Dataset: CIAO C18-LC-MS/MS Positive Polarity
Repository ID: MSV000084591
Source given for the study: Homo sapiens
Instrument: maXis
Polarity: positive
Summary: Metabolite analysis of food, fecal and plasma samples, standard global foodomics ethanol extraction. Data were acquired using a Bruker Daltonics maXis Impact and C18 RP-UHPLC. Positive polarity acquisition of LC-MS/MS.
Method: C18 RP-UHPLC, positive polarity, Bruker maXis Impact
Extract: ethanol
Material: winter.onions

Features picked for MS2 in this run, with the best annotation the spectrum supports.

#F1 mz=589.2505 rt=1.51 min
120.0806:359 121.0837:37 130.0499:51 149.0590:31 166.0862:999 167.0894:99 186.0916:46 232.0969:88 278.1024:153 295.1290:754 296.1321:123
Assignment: Composition C28H37N4O10+; not identified further. Likely class: Carboxylic acids and derivatives.
Peaks: 120.0806 = C8H10N+ | 130.0499 = C5H8NO3+ | 166.0862 = C9H12NO2+ | 186.0916 = C12H12NO+ | 232.0969 = C13H14NO3+ | 278.1024 = C14H16NO5+ | 295.1290 = C14H19N2O5+

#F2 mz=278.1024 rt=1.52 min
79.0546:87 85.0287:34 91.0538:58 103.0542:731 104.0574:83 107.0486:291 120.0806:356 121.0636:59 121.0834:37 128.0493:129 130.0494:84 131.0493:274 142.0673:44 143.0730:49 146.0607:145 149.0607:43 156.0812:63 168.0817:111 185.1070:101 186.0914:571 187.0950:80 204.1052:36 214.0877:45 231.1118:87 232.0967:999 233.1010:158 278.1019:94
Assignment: Composition C14H16NO5+; not identified further. Likely class: Carboxylic acids and derivatives.
Peaks: 79.0546 = C6H7+ | 91.0538 = C7H7+ | 103.0542 = C8H7+ | 107.0486 = C7H7O+ | 120.0806 = C8H10N+ | 128.0493 = C9H6N+ | 130.0494 = C5H8NO3+ | 131.0493 = C9H7O+ | 146.0607 = C9H8NO+ | 156.0812 = C11H10N+ | 168.0817 = C12H10N+ | 186.0914 = C12H12NO+ loss of C2H4O4 | 232.0967 = C13H14NO3+ loss of CH2O2 | 278.1019 = precursor

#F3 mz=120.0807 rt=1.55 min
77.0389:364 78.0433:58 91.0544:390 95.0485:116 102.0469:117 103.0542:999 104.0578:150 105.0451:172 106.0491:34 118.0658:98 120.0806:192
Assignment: Composition C8H10N+; not identified further. Possibly formed in the source.
Peaks: 77.0389 = C6H5+ loss of C2H5N | 91.0544 = C7H7+ loss of CH3N | 102.0469 = C8H6+• | 103.0542 = C8H7+ loss of NH3 | 120.0806 = precursor

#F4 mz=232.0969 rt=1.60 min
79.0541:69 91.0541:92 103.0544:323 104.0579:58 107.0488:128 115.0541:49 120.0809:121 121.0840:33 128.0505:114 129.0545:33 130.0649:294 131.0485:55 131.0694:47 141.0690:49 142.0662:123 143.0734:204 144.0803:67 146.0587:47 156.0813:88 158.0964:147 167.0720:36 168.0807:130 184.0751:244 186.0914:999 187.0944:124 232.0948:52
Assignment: Composition C13H14NO3+; not identified further. Likely class: Carboxylic acids and derivatives.
Peaks: 79.0541 = C6H7+ | 91.0541 = C7H7+ | 103.0544 = C8H7+ | 107.0488 = C7H7O+ | 115.0541 = C9H7+ | 120.0809 = C8H10N+ | 128.0505 = C9H6N+ | 130.0649 = C9H8N+ | 131.0485 = C9H7O+ | 141.0690 = C11H9+ loss of C2H5NO3 | 143.0734 = C10H9N+• | 144.0803 = C10H10N+ loss of C3H4O3 | 156.0813 = C11H10N+ loss of C2H4O3 | 158.0964 = C11H12N+ loss of C2H2O3 | 168.0807 = C12H10N+ loss of CH2O2 + H2O | 184.0751 = C12H10NO+ loss of CH4O2 | 186.0914 = C12H12NO+ loss of CH2O2 | 232.0948 = precursor

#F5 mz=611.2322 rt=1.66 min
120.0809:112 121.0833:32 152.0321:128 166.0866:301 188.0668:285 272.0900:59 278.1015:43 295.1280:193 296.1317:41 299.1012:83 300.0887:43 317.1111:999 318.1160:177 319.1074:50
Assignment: Composition C28H36N4NaO10+; not identified further. Likely class: Carboxylic acids and derivatives.
Peaks: 120.0809 = C8H10N+ | 152.0321 = C5H7NNaO3+ | 166.0866 = C9H12NO2+ | 188.0668 = C6H10N3O4+ | 272.0900 = C13H15NNaO4+ | 278.1015 = C14H16NO5+ | 295.1280 = C14H19N2O5+ | 299.1012 = C14H16N2NaO4+ | 317.1111 = C14H18N2NaO5+ | 319.1074 = C19H15N2O3+

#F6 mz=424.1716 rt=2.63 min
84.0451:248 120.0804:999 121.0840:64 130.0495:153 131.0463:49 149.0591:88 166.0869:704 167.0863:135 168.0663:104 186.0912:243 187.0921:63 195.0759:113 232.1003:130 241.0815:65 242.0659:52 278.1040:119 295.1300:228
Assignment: C19H26N3O8+; most likely C19H25N3O8 as [M+H]+. No structure assigned. Likely class: Carboxylic acids and derivatives.
Peaks: 84.0451 = C4H6NO+ | 120.0804 = C8H10N+ | 130.0495 = C5H8NO3+ | 149.0591 = C9H9O2+ | 166.0869 = C9H12NO2+ | 167.0863 = C13H11+ | 168.0663 = C8H10NO3+ | 186.0912 = C12H12NO+ | 195.0759 = C9H11N2O3+ | 232.1003 = C16H12N2+• | 241.0815 = C10H13N2O5+ | 242.0659 = C10H12NO6+ | 278.1040 = C17H14N2O2+•
Candidates for C19H25N3O8 [M+H]+, with the chance of each: NC(CCC(=O)NC(CCC(=O)NC(Cc1ccccc1)C(=O)O)C(=O)O)C(=O)O (in silico) 0.17 | NC(CCC(=O)NC(CCC(=O)O)C(=O)NC(Cc1ccccc1)C(=O)O)C(=O)O (in silico) 0.03 | something else 0.80

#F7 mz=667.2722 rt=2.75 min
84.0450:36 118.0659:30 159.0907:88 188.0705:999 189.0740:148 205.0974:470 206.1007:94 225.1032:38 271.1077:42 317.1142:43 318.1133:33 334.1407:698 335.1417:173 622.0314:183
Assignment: Composition C32H39N6O10+; not identified further. Likely class: Carboxylic acids and derivatives.
Peaks: 159.0907 = C10H11N2+ | 188.0705 = C11H10NO2+ | 205.0974 = C11H13N2O2+ | 271.1077 = C15H15N2O3+ | 334.1407 = C16H20N3O5+

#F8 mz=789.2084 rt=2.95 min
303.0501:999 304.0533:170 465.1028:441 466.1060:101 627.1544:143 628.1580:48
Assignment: Composition C33H41O22+; not identified further. Likely class: Flavonoids.
Peaks: 303.0501 = C15H11O7+ | 465.1028 = C21H21O12+ | 627.1544 = C27H31O17+

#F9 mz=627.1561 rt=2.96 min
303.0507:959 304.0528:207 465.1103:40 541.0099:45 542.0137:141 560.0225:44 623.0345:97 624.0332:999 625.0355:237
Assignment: No confident match or formula.

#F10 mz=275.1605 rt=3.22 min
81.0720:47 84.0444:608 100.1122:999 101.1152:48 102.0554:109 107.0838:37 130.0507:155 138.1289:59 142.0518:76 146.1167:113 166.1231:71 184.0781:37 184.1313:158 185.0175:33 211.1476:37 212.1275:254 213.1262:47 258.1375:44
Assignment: C12H23N2O5+; most likely C12H22N2O5 as [M+H]+. No structure assigned. Likely class: Carboxylic acids and derivatives.
Peaks: 84.0444 = C4H6NO+ | 100.1122 = C6H14N+ | 102.0554 = C4H8NO2+ | 130.0507 = C5H8NO3+ | 146.1167 = C7H16NO2+ | 166.1231 = C10H16NO+ | 212.1275 = C11H18NO3+ loss of CH5NO2
Candidates for C12H22N2O5 [M+H]+, with the chance of each: CCCCCC(NC(=O)CCC(N)C(=O)O)C(=O)O (in silico) 0.11 | something else 0.89

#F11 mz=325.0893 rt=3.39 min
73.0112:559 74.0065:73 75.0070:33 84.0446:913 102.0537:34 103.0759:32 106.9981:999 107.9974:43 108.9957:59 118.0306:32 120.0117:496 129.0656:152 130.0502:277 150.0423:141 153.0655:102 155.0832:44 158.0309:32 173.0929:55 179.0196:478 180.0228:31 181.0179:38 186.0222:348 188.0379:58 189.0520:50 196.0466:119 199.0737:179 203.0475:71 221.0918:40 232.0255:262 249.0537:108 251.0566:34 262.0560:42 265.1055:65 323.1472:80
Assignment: C11H21N2O5S2+; most likely C11H20N2O5S2 as [M+H]+. No structure assigned. Likely class: Carboxylic acids and derivatives.
Peaks: 73.0112 = C3H5S+ | 74.0065 = C2H4NS+ | 84.0446 = C4H6NO+ | 108.9957 = C2H5O3S+ | 120.0117 = C3H6NO2S+ | 129.0656 = C5H9N2O2+ | 130.0502 = C5H8NO3+ | 150.0423 = C7H6N2O2+• | 153.0655 = C7H9N2O2+ | 173.0929 = C7H13N2O3+ | 179.0196 = C6H11O2S2+ | 186.0222 = C7H8NO3S+ | 188.0379 = C7H10NO3S+ | 189.0520 = C7H13N2S2+ | 196.0466 = C6H14NO2S2+ | 203.0475 = C7H11N2O3S+ | 221.0918 = C11H13N2O3+ | 249.0537 = C8H13N2O5S+ loss of C3H8S | 262.0560 = C10H16NO3S2+ loss of CH5NO2
Candidates for C11H20N2O5S2 [M+H]+, with the chance of each: CCCSSCC(NC(=O)CCC(N)C(=O)O)C(=O)O (in silico) 0.21 | something else 0.79

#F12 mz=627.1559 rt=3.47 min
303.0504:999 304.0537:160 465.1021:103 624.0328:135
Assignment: Composition C27H31O17+; not identified further. Likely class: Flavonoids.
Peaks: 303.0504 = C15H11O7+ | 465.1021 = C21H21O12+
Candidates, with the chance of each: Delphinidin 3,5-diglucoside, OCC1OC(Oc2cc3c(OC4OC(CO)C(O)C(O)C4O)cc(O)cc3[o+]c2-c2cc(O)c(O)c(O)c2)C(O)C(O)C1O as [M]+ 0.14 | q-Gal-glu, O=c1c(OC2OC(CO)C(O)C(O)C2O)c(-c2ccc(O)c(O)c2)oc2cc(OC3OC(CO)C(O)C(O)C3O)cc(O)c12 as [M+H]+ 0.08 | something else 0.78

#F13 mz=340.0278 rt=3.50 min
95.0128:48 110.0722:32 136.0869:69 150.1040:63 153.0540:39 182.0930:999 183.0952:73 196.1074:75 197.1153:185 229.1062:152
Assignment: No annotation.

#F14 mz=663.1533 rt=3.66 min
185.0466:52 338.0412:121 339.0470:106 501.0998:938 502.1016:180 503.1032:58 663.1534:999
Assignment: Isorhamnetin-3,7-di-O-glucoside, COc1cc(-c2oc3cc(OC4OC(CO)C(O)C(O)C4O)cc(O)c3c(=O)c2OC2OC(CO)C(O)C(O)C2O)ccc1O or a close isomer (C28H32O17, [M+Na]+). Likely class: Flavonoids.
Peaks: 338.0412 = C18H10O7+• | 339.0470 = C16H12NaO7+ | 501.0998 = C22H22NaO12+ | 663.1534 = precursor
Candidates for C28H32O17 [M+Na]+, with the chance of each: Isorhamnetin-3,7-di-O-glucoside, COc1cc(-c2oc3cc(OC4OC(CO)C(O)C(O)C4O)cc(O)c3c(=O)c2OC2OC(CO)C(O)C(O)C2O)ccc1O 0.11 | COc1ccc(-c2cc(=O)c3c(O)c(OC4OC(CO)C(O)C(O)C4O)c(O)c(OC4OC(CO)C(O)C(O)C4O)c3o2)cc1 0.05 | COc1cc(-c2oc3cc(O)cc(O)c3c(=O)c2OC2OC(CO)C(O)C(O)C2O)ccc1OC1OC(CO)C(O)C(O)C1O 0.04 | something else 0.80

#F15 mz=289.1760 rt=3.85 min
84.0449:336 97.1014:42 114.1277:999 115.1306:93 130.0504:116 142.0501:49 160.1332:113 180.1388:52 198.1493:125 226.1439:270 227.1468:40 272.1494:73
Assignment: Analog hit: gamma-Glutamylleucine | CC(C)CC(NC(=O)CCC(N)C(=O)O)C(=O)O | [M+H]+ | delta +28.0313 | +C2H4. Ion C13H25N2O5+, neutral C13H24N2O5. The formula is firmer than the structure.
Peaks: 84.0449 = C4H6NO+ | 114.1277 = C7H16N+ | 130.0504 = C5H8NO3+ | 142.0501 = C6H8NO3+ | 160.1332 = C8H18NO2+ | 180.1388 = C11H18NO+ | 198.1493 = C11H20NO2+ loss of C2H5NO3 | 226.1439 = C12H20NO3+ loss of CH5NO2

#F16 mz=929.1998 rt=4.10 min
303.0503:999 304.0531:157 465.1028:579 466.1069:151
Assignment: Composition C42H41O24+; not identified further. Likely class: Flavonoids.
Peaks: 303.0503 = C15H11O7+ | 465.1028 = C21H21O12+

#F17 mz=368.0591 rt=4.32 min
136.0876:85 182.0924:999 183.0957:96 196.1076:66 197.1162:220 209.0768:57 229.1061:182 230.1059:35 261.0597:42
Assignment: Unknown.

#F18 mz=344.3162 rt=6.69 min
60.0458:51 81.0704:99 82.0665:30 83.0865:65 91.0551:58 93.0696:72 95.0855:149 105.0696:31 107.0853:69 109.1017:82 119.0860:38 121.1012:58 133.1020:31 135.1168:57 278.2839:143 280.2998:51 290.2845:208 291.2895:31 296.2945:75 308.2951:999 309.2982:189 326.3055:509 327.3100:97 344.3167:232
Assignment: C20H42NO3+; most likely C20H41NO3 as [M+H]+. No structure assigned.
Peaks: 81.0704 = C6H9+ | 83.0865 = C6H11+ | 91.0551 = C7H7+ | 93.0696 = C7H9+ | 95.0855 = C7H11+ | 107.0853 = C8H11+ | 109.1017 = C8H13+ | 121.1012 = C9H13+ | 135.1168 = C10H15+ | 278.2839 = C19H36N+ loss of CH6O3 | 280.2998 = C19H38N+ loss of CH2O2 + H2O | 290.2845 = C20H36N+ loss of 3 H2O | 296.2945 = C19H38NO+ loss of CH4O2 | 308.2951 = C20H38NO+ loss of 2 H2O | 326.3055 = C20H40NO2+ loss of H2O | 344.3167 = precursor
